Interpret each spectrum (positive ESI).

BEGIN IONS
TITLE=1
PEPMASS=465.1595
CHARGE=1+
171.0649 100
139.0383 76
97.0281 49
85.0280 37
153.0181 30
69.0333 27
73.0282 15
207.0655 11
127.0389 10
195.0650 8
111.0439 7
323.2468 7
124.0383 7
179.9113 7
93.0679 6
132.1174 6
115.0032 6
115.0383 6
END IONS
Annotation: Ion C19H29O13+, likely [M+H]+ of C19H28O13; structure open. RT = 144 s.
Annotated peaks: 69.0333: C4H5O+ | 73.0282: C3H5O2+ | 85.0280: C4H5O2+ | 97.0281: C5H5O2+ | 111.0439: C6H7O2+ | 115.0032: C4H3O4+ | 115.0383: C5H7O3+ | 127.0389: C6H7O3+ | 139.0383: C7H7O3+ | 153.0181: C7H5O4+ | 171.0649: C8H11O4+ | 195.0650: C10H11O4+ | 207.0655: C11H11O4+
Candidates for C19H28O13 [M+H]+, with the chance of each: COc1cc(OC2OC(COC3OCC(O)C(O)C3O)C(O)C(O)C2O)cc(OC)c1O (in silico) (13%) | not listed (87%)

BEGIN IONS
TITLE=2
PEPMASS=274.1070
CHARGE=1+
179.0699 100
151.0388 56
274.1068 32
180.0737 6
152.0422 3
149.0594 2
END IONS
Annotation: Best formula C15H15NO4 as [M+H]+; not identified further. RT = 146 s.
Annotated peaks: 151.0388: C8H7O3+ | 179.0699: C10H11O3+ (loss of C5H5NO) | 274.1068: C15H16NO4+ (precursor)

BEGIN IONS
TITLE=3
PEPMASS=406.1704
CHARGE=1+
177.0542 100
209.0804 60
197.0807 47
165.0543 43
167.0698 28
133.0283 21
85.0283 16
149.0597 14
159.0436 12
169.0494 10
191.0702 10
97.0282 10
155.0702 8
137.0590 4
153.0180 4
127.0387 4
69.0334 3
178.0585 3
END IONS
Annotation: Ion formula C17H28NO10+; adduct and structure open. RT = 142 s.
Annotated peaks: 85.0283: C4H5O2+ | 97.0282: C5H5O2+ | 133.0283: C8H5O2+ | 137.0590: C8H9O2+ | 149.0597: C9H9O2+ | 153.0180: C7H5O4+ | 155.0702: C8H11O3+ | 159.0436: C10H7O2+ | 165.0543: C9H9O3+ | 167.0698: C9H11O3+ | 169.0494: C8H9O4+ | 177.0542: C10H9O3+ | 191.0702: C11H11O3+ | 197.0807: C10H13O4+ | 209.0804: C11H13O4+

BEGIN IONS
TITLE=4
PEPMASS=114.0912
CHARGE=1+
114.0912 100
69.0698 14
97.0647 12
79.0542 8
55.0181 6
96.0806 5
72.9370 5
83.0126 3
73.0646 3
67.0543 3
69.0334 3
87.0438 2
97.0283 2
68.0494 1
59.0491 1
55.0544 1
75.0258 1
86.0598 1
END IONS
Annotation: Ion formula C6H12NO+; adduct and structure open. RT = 144 s.
Annotated peaks: 55.0181: C3H3O+ (loss of C3H9N) | 55.0544: C4H7+ (loss of C2H5NO) | 59.0491: C3H7O+ (loss of C3H5N) | 67.0543: C5H7+ (loss of CH5NO) | 68.0494: C4H6N+ (loss of C2H6O) | 69.0334: C4H5O+ (loss of C2H7N) | 69.0698: C5H9+ (loss of CH3NO) | 73.0646: C4H9O+ (loss of C2H3N) | 79.0542: C6H7+ (loss of H2O + NH3) | 86.0598: C4H8NO+ (loss of C2H4) | 96.0806: C6H10N+ (loss of H2O) | 97.0647: C6H9O+ (loss of NH3) | 114.0912: C6H12NO+ (precursor)

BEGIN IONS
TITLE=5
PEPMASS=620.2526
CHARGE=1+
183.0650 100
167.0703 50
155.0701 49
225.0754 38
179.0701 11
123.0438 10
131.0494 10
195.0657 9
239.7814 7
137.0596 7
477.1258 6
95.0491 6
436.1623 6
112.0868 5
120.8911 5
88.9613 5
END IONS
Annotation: Ion C27H42NO15+, likely [M+NH4]+ of C27H38O15; structure open. RT = 138 s.
Annotated peaks: 95.0491: C6H7O+ | 123.0438: C7H7O2+ | 131.0494: C9H7O+ | 137.0596: C8H9O2+ | 155.0701: C8H11O3+ | 167.0703: C9H11O3+ | 179.0701: C10H11O3+ | 183.0650: C9H11O4+ | 195.0657: C10H11O4+ | 225.0754: C11H13O5+
Candidates for C27H38O15 [M+NH4]+, with the chance of each: COc1cc(C(O)C(CO)Oc2c(OC)cc(C(O)C(O)CO)cc2OC)ccc1OC1OC(CO)C(O)C(O)C1O (in silico) (9%) | COc1cc(C(OC2OC(CO)C(O)C(O)C2O)C(CO)Oc2c(OC)cc(C(O)C(O)CO)cc2OC)ccc1O (in silico) (5%) | not listed (86%)

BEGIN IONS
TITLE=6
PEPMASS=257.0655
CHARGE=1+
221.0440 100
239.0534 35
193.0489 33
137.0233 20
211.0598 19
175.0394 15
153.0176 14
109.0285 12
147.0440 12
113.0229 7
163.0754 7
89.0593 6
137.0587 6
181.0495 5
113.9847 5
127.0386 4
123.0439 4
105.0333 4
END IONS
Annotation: Ion C11H13O7+, likely [M+H]+ of C11H12O7; structure open. RT = 141 s.
Annotated peaks: 89.0593: C4H9O2+ | 109.0285: C6H5O2+ | 113.0229: C5H5O3+ | 127.0386: C6H7O3+ | 137.0233: C7H5O3+ | 137.0587: C8H9O2+ | 147.0440: C9H7O2+ | 153.0176: C7H5O4+ | 175.0394: C10H7O3+ (loss of CH6O4) | 181.0495: C9H9O4+ (loss of C2H4O3) | 193.0489: C10H9O4+ (loss of CH2O2 + H2O) | 211.0598: C10H11O5+ (loss of CH2O2) | 221.0440: C11H9O5+ (loss of 2 H2O)

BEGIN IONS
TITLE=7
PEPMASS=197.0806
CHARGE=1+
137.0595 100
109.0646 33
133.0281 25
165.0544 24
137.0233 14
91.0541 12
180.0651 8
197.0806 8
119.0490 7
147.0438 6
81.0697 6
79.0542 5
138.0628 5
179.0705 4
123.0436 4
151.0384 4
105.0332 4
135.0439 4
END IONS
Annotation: Ion formula C10H13O4+; adduct and structure open. Possibly an in-source product of scan 3. RT = 140 s.
Annotated peaks: 79.0542: C6H7+ | 81.0697: C6H9+ | 91.0541: C7H7+ | 109.0646: C7H9O+ (loss of C3H4O3) | 119.0490: C8H7O+ (loss of C2H6O3) | 123.0436: C7H7O2+ (loss of C3H6O2) | 133.0281: C8H5O2+ (loss of C2H8O2) | 137.0233: C7H5O3+ (loss of C3H8O) | 137.0595: C8H9O2+ (loss of C2H4O2) | 147.0438: C9H7O2+ (loss of CH6O2) | 165.0544: C9H9O3+ (loss of CH4O) | 179.0705: C10H11O3+ (loss of H2O) | 197.0806: C10H13O4+ (precursor)

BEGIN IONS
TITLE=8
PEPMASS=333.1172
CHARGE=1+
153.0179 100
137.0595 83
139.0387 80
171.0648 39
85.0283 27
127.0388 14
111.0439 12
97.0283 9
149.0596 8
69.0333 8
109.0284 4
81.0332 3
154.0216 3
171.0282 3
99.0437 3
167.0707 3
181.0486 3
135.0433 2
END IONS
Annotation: Ion C14H21O9+, likely [M+H]+ of C14H20O9; structure open. RT = 143 s.
Annotated peaks: 69.0333: C4H5O+ | 85.0283: C4H5O2+ | 97.0283: C5H5O2+ | 109.0284: C6H5O2+ | 111.0439: C6H7O2+ | 127.0388: C6H7O3+ | 137.0595: C8H9O2+ | 139.0387: C7H7O3+ | 149.0596: C9H9O2+ | 153.0179: C7H5O4+ | 171.0648: C8H11O4+

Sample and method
The study covers: Bacteria, Fungi
Instrument: Q Exactive Plus
Method: reverse phase LC-MS/MS, Q Exactive Plus
Extract: 50% methanol soak
Material: wood shavings extract
Title: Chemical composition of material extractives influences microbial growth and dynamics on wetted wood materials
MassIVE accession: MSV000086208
